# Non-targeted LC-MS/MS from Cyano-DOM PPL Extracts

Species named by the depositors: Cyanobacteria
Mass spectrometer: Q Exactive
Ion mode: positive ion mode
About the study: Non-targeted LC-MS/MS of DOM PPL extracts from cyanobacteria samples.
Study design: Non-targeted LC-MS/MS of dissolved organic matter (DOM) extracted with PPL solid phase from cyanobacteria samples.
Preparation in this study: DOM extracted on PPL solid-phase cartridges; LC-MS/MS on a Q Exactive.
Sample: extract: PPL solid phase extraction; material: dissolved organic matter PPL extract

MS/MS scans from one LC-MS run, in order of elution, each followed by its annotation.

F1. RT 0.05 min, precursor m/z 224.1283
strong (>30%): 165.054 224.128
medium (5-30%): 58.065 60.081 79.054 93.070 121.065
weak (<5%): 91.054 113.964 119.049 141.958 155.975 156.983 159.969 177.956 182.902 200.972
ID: Composition C12H18NO3+; not identified further. (p = 1.00).
Ranked candidates for C12H18NO3 [M]+: 10% tyrosine betaine, C[N+](C)(C)C(Cc1ccc(O)cc1)C(=O)O; 5% C[N+](C)(C)CC(OC(=O)O)c1ccccc1 (in silico); 85% something else
Fragment ions: 58.065: C3H8N+; 60.081: C3H10N+; 79.054: C6H7+; 91.054: C7H7+; 93.070: C7H9+; 119.049: C8H7O+; 121.065: C8H9O+; 165.054: C9H9O3+ (C3H9N lost); 224.128: C12H18NO3+ (precursor)

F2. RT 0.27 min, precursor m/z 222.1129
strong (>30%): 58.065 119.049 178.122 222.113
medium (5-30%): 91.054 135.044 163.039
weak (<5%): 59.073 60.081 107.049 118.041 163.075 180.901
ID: Composition C12H16NO3+; not identified further. (p = 1.00).
Ranked candidates for C12H16NO3 [M]+: 9% C[N+](C)(C)CC(=O)c1ccc(C(=O)O)cc1 (in silico); 7% C[N+](C)(C)C(C(=O)O)C(=O)c1ccccc1 (in silico); 84% something else
Fragment ions: 58.065: C3H8N+; 60.081: C3H10N+; 91.054: C7H7+; 119.049: C8H7O+; 135.044: C8H7O2+ (C4H9NO lost); 163.039: C9H7O3+ (C3H9N lost); 178.122: C11H16NO+ (CO2 lost); 222.113: C12H16NO3+ (precursor)

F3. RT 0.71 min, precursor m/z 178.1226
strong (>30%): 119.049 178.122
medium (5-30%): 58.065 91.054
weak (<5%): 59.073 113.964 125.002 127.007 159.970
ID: Composition C11H16NO+; not identified further. Likely class: Benzene and substituted derivatives. (p = 1.00).
Ranked candidates for C11H16NO [M]+: 18% (3-formylphenyl)methyl-trimethylazanium, C[N+](C)(C)Cc1cccc(C=O)c1; 18% (2-formylphenyl)methyl-trimethylazanium, C[N+](C)(C)Cc1ccccc1C=O; 16% trimethyl(phenacyl)azanium, C[N+](C)(C)CC(=O)c1ccccc1; 4% (4-formylphenyl)methyl-trimethylazanium, C[N+](C)(C)Cc1ccc(C=O)cc1; 44% something else
Fragment ions: 58.065: C3H8N+; 91.054: C7H7+ (C4H9NO lost); 119.049: C8H7O+ (C3H9N lost); 178.122: C11H16NO+ (precursor)

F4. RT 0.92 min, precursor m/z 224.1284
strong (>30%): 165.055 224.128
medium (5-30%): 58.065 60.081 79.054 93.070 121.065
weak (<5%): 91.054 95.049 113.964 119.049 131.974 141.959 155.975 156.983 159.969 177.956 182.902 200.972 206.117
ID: Composition C12H18NO3+; not identified further. (p = 1.00).
Fragment ions: 58.065: C3H8N+; 60.081: C3H10N+; 79.054: C6H7+; 91.054: C7H7+; 93.070: C7H9+; 119.049: C8H7O+; 121.065: C8H9O+; 165.055: C9H9O3+ (C3H9N lost); 224.128: C12H18NO3+ (precursor)

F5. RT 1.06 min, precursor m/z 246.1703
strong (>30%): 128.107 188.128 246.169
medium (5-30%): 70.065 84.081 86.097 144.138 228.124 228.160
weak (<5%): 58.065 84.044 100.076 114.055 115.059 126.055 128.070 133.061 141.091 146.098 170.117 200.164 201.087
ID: Composition C12H24NO4+; not identified further. (p = 0.97).
Fragment ions: 58.065: C3H8N+; 70.065: C4H8N+; 84.081: C5H10N+; 86.097: C5H12N+; 114.055: C5H8NO2+; 128.107: C7H14NO+; 144.138: C8H18NO+; 188.128: C9H18NO3+ (C3H6O lost); 228.160: C12H22NO3+ (H2O lost); 246.169: C12H24NO4+ (precursor)

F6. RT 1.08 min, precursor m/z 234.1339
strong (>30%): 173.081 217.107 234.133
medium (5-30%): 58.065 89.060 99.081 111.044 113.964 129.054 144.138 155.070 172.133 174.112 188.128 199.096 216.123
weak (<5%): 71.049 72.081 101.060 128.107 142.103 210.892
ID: Composition C10H20NO5+; not identified further. (p = 1.00).
Fragment ions: 89.060: C4H9O2+; 99.081: C6H11O+; 101.060: C5H9O2+; 111.044: C6H7O2+; 129.054: C6H9O3+; 155.070: C8H11O3+ (C2H9NO2 lost); 172.133: C9H18NO2+ (CH2O3 lost); 173.081: C8H13O4+ (C2H7NO lost); 174.112: C8H16NO3+ (C2H4O2 lost); 188.128: C9H18NO3+ (CH2O2 lost); 199.096: C10H15O4+ (H2O + NH3 lost); 216.123: C10H18NO4+ (H2O lost); 217.107: C10H17O5+ (NH3 lost); 234.133: C10H20NO5+ (precursor)

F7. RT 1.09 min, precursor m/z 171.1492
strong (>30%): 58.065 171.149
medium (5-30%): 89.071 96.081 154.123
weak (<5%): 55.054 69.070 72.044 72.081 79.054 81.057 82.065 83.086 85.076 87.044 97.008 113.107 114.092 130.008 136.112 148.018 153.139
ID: Likely formula C9H18N2O ([M+H]+, ion C9H19N2O+). (p = 0.85).
Ranked candidates for C9H18N2O [M+H]+: 10% CC1(C)CC(=NO)CC(C)(C)N1; 90% something else
Fragment ions: 55.054: C4H7+; 58.065: C3H8N+; 72.044: C3H6NO+ (C6H13N lost); 85.076: C4H9N2+ (C5H10O lost); 89.071: C3H9N2O+ (C6H10 lost); 96.081: C6H10N+ (C3H9NO lost); 113.107: C6H13N2+ (C3H6O lost); 114.092: C6H12NO+ (C3H7N lost); 153.139: C9H17N2+ (H2O lost); 154.123: C9H16NO+ (NH3 lost); 171.149: C9H19N2O+ (precursor)

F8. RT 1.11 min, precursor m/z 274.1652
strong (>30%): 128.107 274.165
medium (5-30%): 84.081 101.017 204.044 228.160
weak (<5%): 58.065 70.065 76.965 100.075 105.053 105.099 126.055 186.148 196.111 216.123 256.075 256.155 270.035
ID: Composition C13H24NO5+; not identified further. (p = 0.96).
Fragment ions: 84.081: C5H10N+; 128.107: C7H14NO+; 228.160: C12H22NO3+ (CH2O2 lost); 274.165: C13H24NO5+ (precursor)

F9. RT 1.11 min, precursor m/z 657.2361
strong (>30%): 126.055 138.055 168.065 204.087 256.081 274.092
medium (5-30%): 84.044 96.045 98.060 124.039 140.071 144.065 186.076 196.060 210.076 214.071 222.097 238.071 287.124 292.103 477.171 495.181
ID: Composition C25H41N2O18+; not identified further. Likely class: Organooxygen compounds. (p = 1.00).
Fragment ions: 84.044: C4H6NO+; 96.045: C5H6NO+; 98.060: C5H8NO+; 124.039: C6H6NO2+; 126.055: C6H8NO2+; 138.055: C7H8NO2+; 140.071: C7H10NO2+; 144.065: C6H10NO3+; 168.065: C8H10NO3+; 186.076: C8H12NO4+; 196.060: C9H10NO4+; 204.087: C8H14NO5+; 210.076: C10H12NO4+; 214.071: C9H12NO5+; 222.097: C8H16NO6+; 238.071: C11H12NO5+; 256.081: C11H14NO6+; 274.092: C11H16NO7+; 287.124: C12H19N2O6+; 292.103: C11H18NO8+; 477.171: C19H29N2O12+; 495.181: C19H31N2O13+

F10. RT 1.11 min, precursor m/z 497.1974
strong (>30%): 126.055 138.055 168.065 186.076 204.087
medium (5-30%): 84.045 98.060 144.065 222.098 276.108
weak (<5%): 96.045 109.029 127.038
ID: [M+H]+ of (NAG)(NAM)-None (C19H32N2O13); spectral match. C(C)(=O)NC1C(OC2C(CO)OC(O)C(NC(C)=O)C2OC(C)C(=O)O)OC(CO)C(O)C1O.
Fragment ions: 84.045: C4H6NO+; 98.060: C5H8NO+; 126.055: C6H8NO2+; 138.055: C7H8NO2+; 144.065: C6H10NO3+; 168.065: C8H10NO3+; 186.076: C8H12NO4+; 204.087: C8H14NO5+ HexNAc oxonium; 276.108: C11H18NO7+

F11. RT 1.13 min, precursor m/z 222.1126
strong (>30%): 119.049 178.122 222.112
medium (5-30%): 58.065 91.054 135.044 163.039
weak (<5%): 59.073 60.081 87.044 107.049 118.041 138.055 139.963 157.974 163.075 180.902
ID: Composition C12H16NO3+; not identified further. (p = 1.00).
Ranked candidates for C12H16NO3 [M]+: 9% C[N+](C)(C)CC(=O)c1ccc(C(=O)O)cc1 (in silico); 7% C[N+](C)(C)C(C(=O)O)C(=O)c1ccccc1 (in silico); 84% something else
Fragment ions: 58.065: C3H8N+; 60.081: C3H10N+; 91.054: C7H7+; 119.049: C8H7O+; 135.044: C8H7O2+ (C4H9NO lost); 163.039: C9H7O3+ (C3H9N lost); 178.122: C11H16NO+ (CO2 lost); 222.112: C12H16NO3+ (precursor)

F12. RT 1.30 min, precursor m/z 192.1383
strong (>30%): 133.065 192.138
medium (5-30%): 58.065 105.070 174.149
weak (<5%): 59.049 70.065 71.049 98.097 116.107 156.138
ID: Composition C12H18NO+; not identified further. (p = 0.91).
Ranked candidates for C12H18NO [M]+: 30% (4-acetylphenyl)methyl-trimethylazanium, CC(=O)c1ccc(C[N+](C)(C)C)cc1; 70% something else
Fragment ions: 58.065: C3H8N+; 98.097: C6H12N+ (C6H6O lost); 105.070: C8H9+ (C4H9NO lost); 133.065: C9H9O+ (C3H9N lost); 192.138: C12H18NO+ (precursor)

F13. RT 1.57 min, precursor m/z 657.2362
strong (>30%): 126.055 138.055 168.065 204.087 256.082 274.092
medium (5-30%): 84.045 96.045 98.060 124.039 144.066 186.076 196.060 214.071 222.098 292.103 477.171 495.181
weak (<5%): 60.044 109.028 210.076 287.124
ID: Composition C25H41N2O18+; not identified further. Likely class: Organooxygen compounds. (p = 1.00).
Fragment ions: 60.044: C2H6NO+; 84.045: C4H6NO+; 96.045: C5H6NO+; 98.060: C5H8NO+; 109.028: C6H5O2+; 124.039: C6H6NO2+; 126.055: C6H8NO2+; 138.055: C7H8NO2+; 144.066: C6H10NO3+; 168.065: C8H10NO3+; 186.076: C8H12NO4+; 196.060: C9H10NO4+; 204.087: C8H14NO5+; 210.076: C10H12NO4+; 214.071: C9H12NO5+; 222.098: C8H16NO6+; 256.082: C11H14NO6+; 274.092: C11H16NO7+; 287.124: C12H19N2O6+; 292.103: C11H18NO8+; 477.171: C19H29N2O12+; 495.181: C19H31N2O13+

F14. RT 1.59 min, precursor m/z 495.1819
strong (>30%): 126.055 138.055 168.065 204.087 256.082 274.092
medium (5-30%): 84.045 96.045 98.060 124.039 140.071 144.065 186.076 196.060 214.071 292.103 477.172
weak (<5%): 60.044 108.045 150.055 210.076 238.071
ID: Composition C19H31N2O13+; not identified further. Likely class: Organooxygen compounds. (p = 0.99).
Fragment ions: 60.044: C2H6NO+; 84.045: C4H6NO+; 96.045: C5H6NO+; 98.060: C5H8NO+; 108.045: C6H6NO+; 124.039: C6H6NO2+; 126.055: C6H8NO2+; 138.055: C7H8NO2+; 140.071: C7H10NO2+; 144.065: C6H10NO3+; 150.055: C8H8NO2+; 168.065: C8H10NO3+; 186.076: C8H12NO4+; 196.060: C9H10NO4+; 204.087: C8H14NO5+; 210.076: C10H12NO4+; 214.071: C9H12NO5+; 238.071: C11H12NO5+; 256.082: C11H14NO6+; 274.092: C11H16NO7+; 292.103: C11H18NO8+; 477.172: C19H29N2O12+ (H2O lost)

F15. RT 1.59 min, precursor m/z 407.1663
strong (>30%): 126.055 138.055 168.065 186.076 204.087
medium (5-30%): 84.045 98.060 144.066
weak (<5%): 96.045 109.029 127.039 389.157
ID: Composition C16H27N2O10+; not identified further. Likely class: Organooxygen compounds. (p = 1.00).
Fragment ions: 84.045: C4H6NO+; 98.060: C5H8NO+; 126.055: C6H8NO2+; 138.055: C7H8NO2+; 144.066: C6H10NO3+; 168.065: C8H10NO3+; 186.076: C8H12NO4+; 204.087: C8H14NO5+

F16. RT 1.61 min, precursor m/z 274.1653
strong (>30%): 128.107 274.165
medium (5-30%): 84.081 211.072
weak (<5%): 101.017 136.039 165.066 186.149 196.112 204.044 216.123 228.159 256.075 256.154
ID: Composition C13H24NO5+; not identified further. (p = 0.96).
Fragment ions: 84.081: C5H10N+; 128.107: C7H14NO+; 274.165: C13H24NO5+ (precursor)

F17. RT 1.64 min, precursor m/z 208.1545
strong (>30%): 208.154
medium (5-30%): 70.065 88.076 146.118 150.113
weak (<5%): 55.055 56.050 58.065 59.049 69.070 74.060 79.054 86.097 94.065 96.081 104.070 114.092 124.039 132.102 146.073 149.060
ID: Composition C9H22NO4+; not identified further. (p = 1.00).
Ranked candidates for C9H22NO4 [M]+: 19% tris(2-hydroxyethyl)-(2-hydroxypropyl)azanium, CC(O)C[N+](CCO)(CCO)CCO; 81% something else
Fragment ions: 58.065: C3H8N+; 59.049: C3H7O+; 70.065: C4H8N+; 74.060: C3H8NO+; 86.097: C5H12N+; 88.076: C4H10NO+; 96.081: C6H10N+; 114.092: C6H12NO+ (C3H10O3 lost); 132.102: C6H14NO2+ (C3H8O2 lost); 146.118: C7H16NO2+ (C2H6O2 lost); 150.113: C6H16NO3+ (C3H6O lost); 208.154: C9H22NO4+ (precursor)

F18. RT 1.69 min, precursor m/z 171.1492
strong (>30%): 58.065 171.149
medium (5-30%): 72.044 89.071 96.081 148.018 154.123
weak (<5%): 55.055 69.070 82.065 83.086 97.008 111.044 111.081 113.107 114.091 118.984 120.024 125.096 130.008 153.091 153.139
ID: Likely formula C9H18N2O ([M+H]+, ion C9H19N2O+). (p = 0.86).
Ranked candidates for C9H18N2O [M+H]+: 10% CC1(C)CC(=NO)CC(C)(C)N1; 90% something else
Fragment ions: 55.055: C4H7+; 58.065: C3H8N+; 72.044: C3H6NO+ (C6H13N lost); 83.086: C6H11+ (C3H8N2O lost); 89.071: C3H9N2O+ (C6H10 lost); 96.081: C6H10N+ (C3H9NO lost); 113.107: C6H13N2+ (C3H6O lost); 114.091: C6H12NO+ (C3H7N lost); 153.139: C9H17N2+ (H2O lost); 154.123: C9H16NO+ (NH3 lost); 171.149: C9H19N2O+ (precursor)

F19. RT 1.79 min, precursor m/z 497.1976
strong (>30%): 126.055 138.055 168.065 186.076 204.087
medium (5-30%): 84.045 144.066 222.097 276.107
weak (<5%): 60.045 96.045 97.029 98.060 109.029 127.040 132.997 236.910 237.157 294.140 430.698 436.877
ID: (NAG)(NAM)-None, C19H32N2O13, [M+H]+, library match (level 2). SMILES CC(=O)NC1C(OC2C(CO)OC(O)C(NC(C)=O)C2OC(C)C(=O)O)OC(CO)C(O)C1O.
Fragment ions: 84.045: C4H6NO+; 98.060: C5H8NO+; 126.055: C6H8NO2+; 138.055: C7H8NO2+; 144.066: C6H10NO3+; 168.065: C8H10NO3+; 186.076: C8H12NO4+; 204.087: C8H14NO5+ HexNAc oxonium; 276.107: C11H18NO7+

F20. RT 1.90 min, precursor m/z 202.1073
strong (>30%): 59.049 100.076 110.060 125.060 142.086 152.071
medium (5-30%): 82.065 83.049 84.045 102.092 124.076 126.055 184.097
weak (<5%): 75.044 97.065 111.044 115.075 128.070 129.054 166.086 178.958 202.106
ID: Composition C9H16NO4+; not identified further. (p = 0.93).
Fragment ions: 59.049: C3H7O+; 82.065: C5H8N+; 83.049: C5H7O+; 84.045: C4H6NO+; 97.065: C6H9O+; 100.076: C5H10NO+; 102.092: C5H12NO+; 110.060: C6H8NO+ (C3H8O3 lost); 124.076: C7H10NO+ (C2H6O3 lost); 125.060: C7H9O2+ (C2H7NO2 lost); 126.055: C6H8NO2+ (C3H8O2 lost); 142.086: C7H12NO2+ (C2H4O2 lost); 152.071: C8H10NO2+ (CH6O2 lost); 184.097: C9H14NO3+ (H2O lost); 202.106: C9H16NO4+ (precursor)
